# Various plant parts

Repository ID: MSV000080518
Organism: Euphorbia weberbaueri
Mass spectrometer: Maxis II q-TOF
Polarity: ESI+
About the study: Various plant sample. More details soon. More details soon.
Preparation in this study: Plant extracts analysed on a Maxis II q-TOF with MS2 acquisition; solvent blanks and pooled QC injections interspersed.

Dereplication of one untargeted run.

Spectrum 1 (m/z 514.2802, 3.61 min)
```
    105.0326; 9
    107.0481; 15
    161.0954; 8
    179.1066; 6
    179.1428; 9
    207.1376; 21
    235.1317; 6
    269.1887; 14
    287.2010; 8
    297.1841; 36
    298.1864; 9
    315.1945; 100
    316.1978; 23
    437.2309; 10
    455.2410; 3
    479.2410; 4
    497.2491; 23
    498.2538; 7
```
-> Ion C29H40NO7+, likely [M+NH4]+ of C29H36O7; structure open.
Assigned peaks: 497.2491 = C29H37O7+; 479.2410 = C29H35O6+; 437.2309 = C27H33O5+; 315.1945 = C20H27O3+; 297.1841 = C20H25O2+; 287.2010 = C19H27O2+; 269.1887 = C19H25O+; 235.1317 = C14H19O3+; 207.1376 = C13H19O2+; 179.1428 = C12H19O+; 179.1066 = C11H15O2+; 161.0954 = C11H13O+; 107.0481 = C7H7O+; 105.0326 = C7H5O+

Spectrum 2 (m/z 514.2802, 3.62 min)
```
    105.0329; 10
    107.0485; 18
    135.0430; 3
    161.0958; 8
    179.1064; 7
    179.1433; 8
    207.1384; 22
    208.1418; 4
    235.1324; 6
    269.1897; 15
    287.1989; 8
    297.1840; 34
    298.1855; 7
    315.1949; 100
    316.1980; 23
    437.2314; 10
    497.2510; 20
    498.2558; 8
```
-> Ion C29H40NO7+, likely [M+NH4]+ of C29H36O7; structure open.
Assigned peaks: 497.2510 = C29H37O7+; 437.2314 = C27H33O5+; 315.1949 = C20H27O3+; 297.1840 = C20H25O2+; 287.1989 = C19H27O2+; 269.1897 = C19H25O+; 235.1324 = C14H19O3+; 207.1384 = C13H19O2+; 179.1433 = C12H19O+; 179.1064 = C11H15O2+; 161.0958 = C11H13O+; 107.0485 = C7H7O+; 105.0329 = C7H5O+

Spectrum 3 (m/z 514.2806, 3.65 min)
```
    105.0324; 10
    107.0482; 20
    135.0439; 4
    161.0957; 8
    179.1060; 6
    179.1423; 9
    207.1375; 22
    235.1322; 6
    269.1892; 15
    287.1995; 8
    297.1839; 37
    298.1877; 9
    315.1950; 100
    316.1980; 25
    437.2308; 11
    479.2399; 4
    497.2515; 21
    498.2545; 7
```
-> Ion C29H40NO7+, likely [M+NH4]+ of C29H36O7; structure open.
Assigned peaks: 497.2515 = C29H37O7+; 437.2308 = C27H33O5+; 315.1950 = C20H27O3+; 297.1839 = C20H25O2+; 287.1995 = C19H27O2+; 269.1892 = C19H25O+; 235.1322 = C14H19O3+; 207.1375 = C13H19O2+; 179.1423 = C12H19O+; 179.1060 = C11H15O2+; 161.0957 = C11H13O+; 135.0439 = C8H7O2+; 107.0482 = C7H7O+; 105.0324 = C7H5O+

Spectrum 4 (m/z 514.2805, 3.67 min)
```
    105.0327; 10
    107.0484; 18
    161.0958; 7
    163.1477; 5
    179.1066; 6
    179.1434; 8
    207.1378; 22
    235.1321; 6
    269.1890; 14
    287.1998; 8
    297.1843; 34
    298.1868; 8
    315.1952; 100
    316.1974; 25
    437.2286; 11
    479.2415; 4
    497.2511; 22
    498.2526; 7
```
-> Ion C29H40NO7+, likely [M+NH4]+ of C29H36O7; structure open.
Assigned peaks: 497.2511 = C29H37O7+; 479.2415 = C29H35O6+; 437.2286 = C27H33O5+; 315.1952 = C20H27O3+; 297.1843 = C20H25O2+; 287.1998 = C19H27O2+; 269.1890 = C19H25O+; 235.1321 = C14H19O3+; 207.1378 = C13H19O2+; 179.1434 = C12H19O+; 179.1066 = C11H15O2+; 163.1477 = C12H19+; 161.0958 = C11H13O+; 107.0484 = C7H7O+; 105.0327 = C7H5O+

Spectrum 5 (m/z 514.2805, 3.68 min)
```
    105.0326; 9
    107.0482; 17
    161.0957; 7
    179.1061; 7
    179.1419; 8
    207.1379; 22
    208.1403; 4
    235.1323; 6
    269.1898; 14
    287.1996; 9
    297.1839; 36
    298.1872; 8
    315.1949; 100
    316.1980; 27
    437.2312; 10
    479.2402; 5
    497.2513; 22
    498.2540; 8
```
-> Ion C29H40NO7+, likely [M+NH4]+ of C29H36O7; structure open.
Assigned peaks: 497.2513 = C29H37O7+; 479.2402 = C29H35O6+; 437.2312 = C27H33O5+; 315.1949 = C20H27O3+; 297.1839 = C20H25O2+; 287.1996 = C19H27O2+; 269.1898 = C19H25O+; 235.1323 = C14H19O3+; 207.1379 = C13H19O2+; 179.1419 = C12H19O+; 179.1061 = C11H15O2+; 161.0957 = C11H13O+; 107.0482 = C7H7O+; 105.0326 = C7H5O+

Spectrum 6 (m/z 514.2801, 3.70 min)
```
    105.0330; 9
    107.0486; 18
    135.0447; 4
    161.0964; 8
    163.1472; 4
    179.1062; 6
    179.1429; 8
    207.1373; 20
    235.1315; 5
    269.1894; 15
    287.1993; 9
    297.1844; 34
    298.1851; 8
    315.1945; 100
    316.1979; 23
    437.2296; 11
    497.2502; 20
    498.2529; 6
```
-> Ion C29H40NO7+, likely [M+NH4]+ of C29H36O7; structure open.
Assigned peaks: 497.2502 = C29H37O7+; 437.2296 = C27H33O5+; 315.1945 = C20H27O3+; 297.1844 = C20H25O2+; 287.1993 = C19H27O2+; 269.1894 = C19H25O+; 235.1315 = C14H19O3+; 207.1373 = C13H19O2+; 179.1429 = C12H19O+; 179.1062 = C11H15O2+; 163.1472 = C12H19+; 161.0964 = C11H13O+; 135.0447 = C8H7O2+; 107.0486 = C7H7O+; 105.0330 = C7H5O+

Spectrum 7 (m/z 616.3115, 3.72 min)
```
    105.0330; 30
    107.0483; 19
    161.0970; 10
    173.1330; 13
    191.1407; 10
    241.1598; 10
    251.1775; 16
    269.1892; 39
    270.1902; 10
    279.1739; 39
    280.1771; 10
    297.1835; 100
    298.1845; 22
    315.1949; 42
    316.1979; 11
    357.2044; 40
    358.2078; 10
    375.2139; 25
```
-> Ion C33H46NO10+, likely [M+NH4]+ of C33H42O10; structure open.
Assigned peaks: 375.2139 = C22H31O5+; 357.2044 = C22H29O4+; 315.1949 = C20H27O3+; 297.1835 = C20H25O2+; 279.1739 = C20H23O+; 269.1892 = C19H25O+; 251.1775 = C19H23+; 241.1598 = C17H21O+; 191.1407 = C13H19O+; 173.1330 = C13H17+; 161.0970 = C11H13O+; 107.0483 = C7H7O+; 105.0330 = C7H5O+

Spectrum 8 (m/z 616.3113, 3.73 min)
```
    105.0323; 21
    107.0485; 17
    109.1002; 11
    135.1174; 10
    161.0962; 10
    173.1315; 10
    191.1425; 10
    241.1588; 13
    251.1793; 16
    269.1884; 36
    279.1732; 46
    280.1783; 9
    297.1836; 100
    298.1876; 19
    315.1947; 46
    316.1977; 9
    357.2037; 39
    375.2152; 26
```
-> Ion C33H46NO10+, likely [M+NH4]+ of C33H42O10; structure open.
Assigned peaks: 375.2152 = C22H31O5+; 357.2037 = C22H29O4+; 315.1947 = C20H27O3+; 297.1836 = C20H25O2+; 279.1732 = C20H23O+; 269.1884 = C19H25O+; 251.1793 = C19H23+; 241.1588 = C17H21O+; 191.1425 = C13H19O+; 173.1315 = C13H17+; 161.0962 = C11H13O+; 135.1174 = C10H15+; 109.1002 = C8H13+; 107.0485 = C7H7O+; 105.0323 = C7H5O+

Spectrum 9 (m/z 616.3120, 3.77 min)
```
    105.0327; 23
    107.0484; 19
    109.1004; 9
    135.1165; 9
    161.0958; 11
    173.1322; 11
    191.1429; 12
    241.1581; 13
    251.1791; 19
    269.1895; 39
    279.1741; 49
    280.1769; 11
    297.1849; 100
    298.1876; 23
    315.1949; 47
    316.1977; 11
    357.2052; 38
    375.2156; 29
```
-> Ion formula C31H47NNaO10+; adduct and structure open. Another ion of the same compound would help confirm this.
Assigned peaks: 191.1429 = C13H19O+; 173.1322 = C13H17+; 161.0958 = C11H13O+; 135.1165 = C10H15+

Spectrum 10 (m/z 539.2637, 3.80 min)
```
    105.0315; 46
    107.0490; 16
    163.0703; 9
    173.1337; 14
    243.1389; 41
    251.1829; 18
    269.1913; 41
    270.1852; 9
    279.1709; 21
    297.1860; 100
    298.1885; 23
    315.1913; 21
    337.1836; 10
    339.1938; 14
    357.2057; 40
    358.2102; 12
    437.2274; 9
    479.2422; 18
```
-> Ion formula C31H39O8+; adduct and structure open. Likely class: Prenol lipids.
Assigned peaks: 479.2422 = C29H35O6+; 437.2274 = C27H33O5+; 357.2057 = C22H29O4+; 339.1938 = C22H27O3+; 337.1836 = C15H29O8+; 315.1913 = C20H27O3+; 297.1860 = C20H25O2+; 279.1709 = C20H23O+; 269.1913 = C19H25O+; 251.1829 = C12H27O5+; 243.1389 = C16H19O2+; 173.1337 = C13H17+; 107.0490 = C7H7O+; 105.0315 = C7H5O+

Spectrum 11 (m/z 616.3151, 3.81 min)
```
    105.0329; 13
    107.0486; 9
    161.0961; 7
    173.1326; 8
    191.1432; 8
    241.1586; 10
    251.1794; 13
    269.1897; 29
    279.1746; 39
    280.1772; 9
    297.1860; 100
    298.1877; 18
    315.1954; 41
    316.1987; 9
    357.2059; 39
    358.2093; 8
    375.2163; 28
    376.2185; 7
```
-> Ion C33H46NO10+, likely [M+NH4]+ of C33H42O10; structure open.
Assigned peaks: 375.2163 = C22H31O5+; 357.2059 = C22H29O4+; 315.1954 = C20H27O3+; 297.1860 = C20H25O2+; 279.1746 = C20H23O+; 269.1897 = C19H25O+; 251.1794 = C19H23+; 241.1586 = C17H21O+; 191.1432 = C13H19O+; 173.1326 = C13H17+; 161.0961 = C11H13O+; 107.0486 = C7H7O+; 105.0329 = C7H5O+

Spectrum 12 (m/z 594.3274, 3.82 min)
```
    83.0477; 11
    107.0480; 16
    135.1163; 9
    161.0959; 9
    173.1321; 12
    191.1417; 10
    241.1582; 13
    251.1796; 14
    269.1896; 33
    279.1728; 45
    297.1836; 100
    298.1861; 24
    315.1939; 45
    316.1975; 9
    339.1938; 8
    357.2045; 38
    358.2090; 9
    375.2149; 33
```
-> Ion C31H48NO10+, likely [M+NH4]+ of C31H44O10; structure open.
Assigned peaks: 375.2149 = C22H31O5+; 357.2045 = C22H29O4+; 339.1938 = C22H27O3+; 315.1939 = C20H27O3+; 297.1836 = C20H25O2+; 279.1728 = C20H23O+; 269.1896 = C19H25O+; 251.1796 = C19H23+; 241.1582 = C17H21O+; 191.1417 = C13H19O+; 173.1321 = C13H17+; 161.0959 = C11H13O+; 135.1163 = C10H15+; 107.0480 = C7H7O+; 83.0477 = C5H7O+

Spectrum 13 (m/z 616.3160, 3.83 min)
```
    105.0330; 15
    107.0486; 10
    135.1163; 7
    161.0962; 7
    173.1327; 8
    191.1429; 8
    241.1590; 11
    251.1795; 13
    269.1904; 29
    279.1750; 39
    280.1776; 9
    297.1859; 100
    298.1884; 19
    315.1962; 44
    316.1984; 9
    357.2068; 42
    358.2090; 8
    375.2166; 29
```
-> Ion C33H46NO10+, likely [M+NH4]+ of C33H42O10; structure open.
Assigned peaks: 375.2166 = C22H31O5+; 357.2068 = C22H29O4+; 315.1962 = C20H27O3+; 297.1859 = C20H25O2+; 279.1750 = C20H23O+; 269.1904 = C19H25O+; 251.1795 = C19H23+; 241.1590 = C17H21O+; 191.1429 = C13H19O+; 173.1327 = C13H17+; 161.0962 = C11H13O+; 135.1163 = C10H15+; 107.0486 = C7H7O+; 105.0330 = C7H5O+

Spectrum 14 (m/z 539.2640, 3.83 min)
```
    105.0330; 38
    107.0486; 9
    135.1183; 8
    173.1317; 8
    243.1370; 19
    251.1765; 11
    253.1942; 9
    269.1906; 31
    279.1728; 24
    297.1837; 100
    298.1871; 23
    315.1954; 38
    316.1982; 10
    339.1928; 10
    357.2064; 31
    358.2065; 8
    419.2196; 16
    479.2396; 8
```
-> Ion formula C31H39O8+; adduct and structure open.
Assigned peaks: 479.2396 = C29H35O6+; 419.2196 = C27H31O4+; 357.2064 = C22H29O4+; 339.1928 = C22H27O3+; 315.1954 = C20H27O3+; 297.1837 = C20H25O2+; 279.1728 = C20H23O+; 269.1906 = C19H25O+; 253.1942 = C19H25+; 251.1765 = C19H23+; 243.1370 = C16H19O2+; 173.1317 = C13H17+; 135.1183 = C10H15+; 107.0486 = C7H7O+; 105.0330 = C7H5O+

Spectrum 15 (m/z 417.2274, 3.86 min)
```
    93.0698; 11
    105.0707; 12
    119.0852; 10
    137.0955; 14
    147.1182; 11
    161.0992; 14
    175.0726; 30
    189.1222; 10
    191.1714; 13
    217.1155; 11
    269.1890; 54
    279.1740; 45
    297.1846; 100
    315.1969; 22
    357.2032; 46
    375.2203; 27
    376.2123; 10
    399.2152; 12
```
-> Ion formula C24H33O6+; adduct and structure open.
Assigned peaks: 399.2152 = C24H31O5+; 357.2032 = C22H29O4+; 315.1969 = C20H27O3+; 297.1846 = C20H25O2+; 279.1740 = C20H23O+; 269.1890 = C19H25O+; 147.1182 = C11H15+; 137.0955 = C9H13O+; 119.0852 = C9H11+; 105.0707 = C8H9+; 93.0698 = C7H9+

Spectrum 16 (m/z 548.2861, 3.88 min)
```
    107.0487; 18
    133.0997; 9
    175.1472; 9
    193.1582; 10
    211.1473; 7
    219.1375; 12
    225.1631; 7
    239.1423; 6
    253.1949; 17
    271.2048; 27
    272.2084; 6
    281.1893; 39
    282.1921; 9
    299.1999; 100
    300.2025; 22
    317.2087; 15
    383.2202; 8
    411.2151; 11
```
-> Ion C29H42NO9+, likely [M+NH4]+ of C29H38O9; structure open. Likely class: Prenol lipids.
Assigned peaks: 411.2151 = C25H31O5+; 383.2202 = C24H31O4+; 317.2087 = C20H29O3+; 299.1999 = C20H27O2+; 281.1893 = C20H25O+; 271.2048 = C19H27O+; 253.1949 = C19H25+; 239.1423 = C17H19O+; 225.1631 = C17H21+; 219.1375 = C14H19O2+; 211.1473 = C16H19+; 193.1582 = C13H21O+; 175.1472 = C13H19+; 133.0997 = C10H13+; 107.0487 = C7H7O+

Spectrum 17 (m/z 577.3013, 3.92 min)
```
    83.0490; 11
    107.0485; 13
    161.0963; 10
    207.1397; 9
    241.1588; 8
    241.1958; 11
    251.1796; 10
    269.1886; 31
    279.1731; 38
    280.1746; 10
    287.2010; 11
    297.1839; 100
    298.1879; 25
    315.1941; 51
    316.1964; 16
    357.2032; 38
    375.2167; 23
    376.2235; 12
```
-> Ion formula C31H45O10+; adduct and structure open.
Assigned peaks: 375.2167 = C22H31O5+; 357.2032 = C22H29O4+; 315.1941 = C20H27O3+; 297.1839 = C20H25O2+; 287.2010 = C19H27O2+; 279.1731 = C20H23O+; 269.1886 = C19H25O+; 251.1796 = C19H23+; 241.1958 = C18H25+; 241.1588 = C17H21O+; 207.1397 = C13H19O2+; 161.0963 = C11H13O+; 107.0485 = C7H7O+; 83.0490 = C5H7O+

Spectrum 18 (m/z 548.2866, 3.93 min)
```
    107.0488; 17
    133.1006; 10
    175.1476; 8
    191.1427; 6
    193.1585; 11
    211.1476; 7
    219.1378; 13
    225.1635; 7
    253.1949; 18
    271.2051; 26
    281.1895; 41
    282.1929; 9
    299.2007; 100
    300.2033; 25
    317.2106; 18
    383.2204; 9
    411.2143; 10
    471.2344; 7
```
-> Ion C29H42NO9+, likely [M+NH4]+ of C29H38O9; structure open. Likely class: Prenol lipids.
Assigned peaks: 471.2344 = C27H35O7+; 411.2143 = C25H31O5+; 383.2204 = C24H31O4+; 317.2106 = C20H29O3+; 299.2007 = C20H27O2+; 281.1895 = C20H25O+; 271.2051 = C19H27O+; 253.1949 = C19H25+; 225.1635 = C17H21+; 219.1378 = C14H19O2+; 211.1476 = C16H19+; 193.1585 = C13H21O+; 191.1427 = C13H19O+; 175.1476 = C13H19+; 133.1006 = C10H13+; 107.0488 = C7H7O+

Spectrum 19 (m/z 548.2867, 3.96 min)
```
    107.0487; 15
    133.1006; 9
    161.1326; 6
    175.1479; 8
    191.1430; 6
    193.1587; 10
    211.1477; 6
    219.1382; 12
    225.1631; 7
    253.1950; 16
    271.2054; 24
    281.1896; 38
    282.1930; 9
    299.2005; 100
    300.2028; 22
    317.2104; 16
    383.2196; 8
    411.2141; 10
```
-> Ion C29H42NO9+, likely [M+NH4]+ of C29H38O9; structure open. Likely class: Prenol lipids.
Assigned peaks: 411.2141 = C25H31O5+; 383.2196 = C24H31O4+; 317.2104 = C20H29O3+; 299.2005 = C20H27O2+; 281.1896 = C20H25O+; 271.2054 = C19H27O+; 253.1950 = C19H25+; 225.1631 = C17H21+; 219.1382 = C14H19O2+; 211.1477 = C16H19+; 193.1587 = C13H21O+; 191.1430 = C13H19O+; 175.1479 = C13H19+; 161.1326 = C12H17+; 133.1006 = C10H13+; 107.0487 = C7H7O+

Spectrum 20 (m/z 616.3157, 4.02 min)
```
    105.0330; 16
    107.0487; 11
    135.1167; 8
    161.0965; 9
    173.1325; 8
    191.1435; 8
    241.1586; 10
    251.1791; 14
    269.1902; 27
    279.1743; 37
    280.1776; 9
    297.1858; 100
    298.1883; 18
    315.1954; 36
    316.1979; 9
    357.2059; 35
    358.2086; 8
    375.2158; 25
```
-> Ion C33H46NO10+, likely [M+NH4]+ of C33H42O10; structure open.
Assigned peaks: 375.2158 = C22H31O5+; 357.2059 = C22H29O4+; 315.1954 = C20H27O3+; 297.1858 = C20H25O2+; 279.1743 = C20H23O+; 269.1902 = C19H25O+; 251.1791 = C19H23+; 241.1586 = C17H21O+; 191.1435 = C13H19O+; 173.1325 = C13H17+; 161.0965 = C11H13O+; 135.1167 = C10H15+; 107.0487 = C7H7O+; 105.0330 = C7H5O+

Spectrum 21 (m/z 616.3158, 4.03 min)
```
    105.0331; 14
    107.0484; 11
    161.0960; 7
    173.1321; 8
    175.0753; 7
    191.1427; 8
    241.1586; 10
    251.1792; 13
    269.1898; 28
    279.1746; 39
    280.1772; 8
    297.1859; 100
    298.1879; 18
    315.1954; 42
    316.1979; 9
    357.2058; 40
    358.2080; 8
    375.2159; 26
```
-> Ion C33H46NO10+, likely [M+NH4]+ of C33H42O10; structure open.
Assigned peaks: 375.2159 = C22H31O5+; 357.2058 = C22H29O4+; 315.1954 = C20H27O3+; 297.1859 = C20H25O2+; 279.1746 = C20H23O+; 269.1898 = C19H25O+; 251.1792 = C19H23+; 241.1586 = C17H21O+; 191.1427 = C13H19O+; 175.0753 = C11H11O2+; 173.1321 = C13H17+; 161.0960 = C11H13O+; 107.0484 = C7H7O+; 105.0331 = C7H5O+

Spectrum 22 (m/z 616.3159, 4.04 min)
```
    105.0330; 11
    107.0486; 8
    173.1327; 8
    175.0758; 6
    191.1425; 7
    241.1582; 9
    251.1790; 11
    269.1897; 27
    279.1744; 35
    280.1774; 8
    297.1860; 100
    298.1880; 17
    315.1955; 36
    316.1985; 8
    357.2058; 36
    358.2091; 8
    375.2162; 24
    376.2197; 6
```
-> Ion C33H46NO10+, likely [M+NH4]+ of C33H42O10; structure open.
Assigned peaks: 375.2162 = C22H31O5+; 357.2058 = C22H29O4+; 315.1955 = C20H27O3+; 297.1860 = C20H25O2+; 279.1744 = C20H23O+; 269.1897 = C19H25O+; 251.1790 = C19H23+; 241.1582 = C17H21O+; 191.1425 = C13H19O+; 175.0758 = C11H11O2+; 173.1327 = C13H17+; 107.0486 = C7H7O+; 105.0330 = C7H5O+

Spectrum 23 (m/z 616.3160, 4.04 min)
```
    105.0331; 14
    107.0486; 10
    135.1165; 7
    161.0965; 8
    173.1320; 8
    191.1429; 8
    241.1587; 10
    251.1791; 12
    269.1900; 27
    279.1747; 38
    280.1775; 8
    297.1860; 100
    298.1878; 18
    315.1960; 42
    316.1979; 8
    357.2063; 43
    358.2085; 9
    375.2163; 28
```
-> Ion C33H46NO10+, likely [M+NH4]+ of C33H42O10; structure open.
Assigned peaks: 375.2163 = C22H31O5+; 357.2063 = C22H29O4+; 315.1960 = C20H27O3+; 297.1860 = C20H25O2+; 279.1747 = C20H23O+; 269.1900 = C19H25O+; 251.1791 = C19H23+; 241.1587 = C17H21O+; 191.1429 = C13H19O+; 173.1320 = C13H17+; 161.0965 = C11H13O+; 135.1165 = C10H15+; 107.0486 = C7H7O+; 105.0331 = C7H5O+

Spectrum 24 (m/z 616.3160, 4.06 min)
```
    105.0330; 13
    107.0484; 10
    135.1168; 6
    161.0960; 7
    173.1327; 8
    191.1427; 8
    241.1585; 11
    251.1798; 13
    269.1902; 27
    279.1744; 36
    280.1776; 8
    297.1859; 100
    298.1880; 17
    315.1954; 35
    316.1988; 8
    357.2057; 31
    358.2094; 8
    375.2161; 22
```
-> Ion C33H46NO10+, likely [M+NH4]+ of C33H42O10; structure open.
Assigned peaks: 375.2161 = C22H31O5+; 357.2057 = C22H29O4+; 315.1954 = C20H27O3+; 297.1859 = C20H25O2+; 279.1744 = C20H23O+; 269.1902 = C19H25O+; 251.1798 = C19H23+; 241.1585 = C17H21O+; 191.1427 = C13H19O+; 173.1327 = C13H17+; 161.0960 = C11H13O+; 135.1168 = C10H15+; 107.0484 = C7H7O+; 105.0330 = C7H5O+

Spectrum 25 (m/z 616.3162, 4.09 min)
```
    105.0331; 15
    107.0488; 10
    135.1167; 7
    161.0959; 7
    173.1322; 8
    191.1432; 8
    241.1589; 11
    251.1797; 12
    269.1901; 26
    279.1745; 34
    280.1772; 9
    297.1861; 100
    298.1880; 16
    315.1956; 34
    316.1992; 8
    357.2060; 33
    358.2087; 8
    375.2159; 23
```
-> Ion C33H46NO10+, likely [M+NH4]+ of C33H42O10; structure open.
Assigned peaks: 375.2159 = C22H31O5+; 357.2060 = C22H29O4+; 315.1956 = C20H27O3+; 297.1861 = C20H25O2+; 279.1745 = C20H23O+; 269.1901 = C19H25O+; 251.1797 = C19H23+; 241.1589 = C17H21O+; 191.1432 = C13H19O+; 173.1322 = C13H17+; 161.0959 = C11H13O+; 135.1167 = C10H15+; 107.0488 = C7H7O+; 105.0331 = C7H5O+

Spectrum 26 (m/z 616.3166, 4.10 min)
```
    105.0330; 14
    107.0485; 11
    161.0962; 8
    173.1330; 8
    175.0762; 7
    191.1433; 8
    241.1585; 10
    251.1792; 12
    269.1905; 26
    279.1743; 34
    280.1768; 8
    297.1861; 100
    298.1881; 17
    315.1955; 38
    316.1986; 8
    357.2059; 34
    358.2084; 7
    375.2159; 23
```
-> Ion C33H46NO10+, likely [M+NH4]+ of C33H42O10; structure open.
Assigned peaks: 375.2159 = C22H31O5+; 357.2059 = C22H29O4+; 315.1955 = C20H27O3+; 297.1861 = C20H25O2+; 279.1743 = C20H23O+; 269.1905 = C19H25O+; 251.1792 = C19H23+; 241.1585 = C17H21O+; 191.1433 = C13H19O+; 175.0762 = C11H11O2+; 173.1330 = C13H17+; 161.0962 = C11H13O+; 107.0485 = C7H7O+; 105.0330 = C7H5O+

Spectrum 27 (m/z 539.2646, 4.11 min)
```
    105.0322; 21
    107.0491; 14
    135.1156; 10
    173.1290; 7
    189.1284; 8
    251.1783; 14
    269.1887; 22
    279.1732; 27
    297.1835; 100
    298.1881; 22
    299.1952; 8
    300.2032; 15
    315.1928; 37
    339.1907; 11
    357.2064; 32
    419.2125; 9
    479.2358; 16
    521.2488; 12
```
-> Ion formula C31H39O8+; adduct and structure open.
Assigned peaks: 521.2488 = C31H37O7+; 357.2064 = C22H29O4+; 315.1928 = C20H27O3+; 297.1835 = C20H25O2+; 279.1732 = C20H23O+; 269.1887 = C19H25O+; 251.1783 = C19H23+; 189.1284 = C13H17O+; 135.1156 = C10H15+; 107.0491 = C7H7O+; 105.0322 = C7H5O+

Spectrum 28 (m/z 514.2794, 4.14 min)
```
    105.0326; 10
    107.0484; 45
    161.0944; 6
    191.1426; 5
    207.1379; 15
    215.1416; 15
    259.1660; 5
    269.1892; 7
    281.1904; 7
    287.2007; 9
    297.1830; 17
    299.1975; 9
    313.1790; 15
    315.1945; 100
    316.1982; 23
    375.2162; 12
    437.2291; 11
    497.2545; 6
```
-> Ion C29H40NO7+, likely [M+NH4]+ of C29H36O7; structure open.
Assigned peaks: 497.2545 = C29H37O7+; 437.2291 = C27H33O5+; 375.2162 = C22H31O5+; 315.1945 = C20H27O3+; 313.1790 = C20H25O3+; 299.1975 = C20H27O2+; 297.1830 = C20H25O2+; 287.2007 = C19H27O2+; 281.1904 = C20H25O+; 269.1892 = C19H25O+; 259.1660 = C17H23O2+; 215.1416 = C15H19O+; 207.1379 = C13H19O2+; 191.1426 = C13H19O+; 161.0944 = C11H13O+; 107.0484 = C7H7O+; 105.0326 = C7H5O+

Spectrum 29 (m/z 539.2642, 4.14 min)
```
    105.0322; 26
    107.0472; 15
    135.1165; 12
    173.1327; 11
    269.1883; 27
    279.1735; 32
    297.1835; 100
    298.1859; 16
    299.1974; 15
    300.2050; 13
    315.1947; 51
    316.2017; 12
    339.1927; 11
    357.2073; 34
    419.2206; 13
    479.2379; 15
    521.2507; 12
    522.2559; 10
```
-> Ion formula C31H39O8+; adduct and structure open.
Assigned peaks: 521.2507 = C31H37O7+; 479.2379 = C29H35O6+; 419.2206 = C27H31O4+; 357.2073 = C22H29O4+; 339.1927 = C22H27O3+; 315.1947 = C20H27O3+; 299.1974 = C20H27O2+; 297.1835 = C20H25O2+; 279.1735 = C20H23O+; 269.1883 = C19H25O+; 173.1327 = C13H17+; 135.1165 = C10H15+; 107.0472 = C7H7O+; 105.0322 = C7H5O+
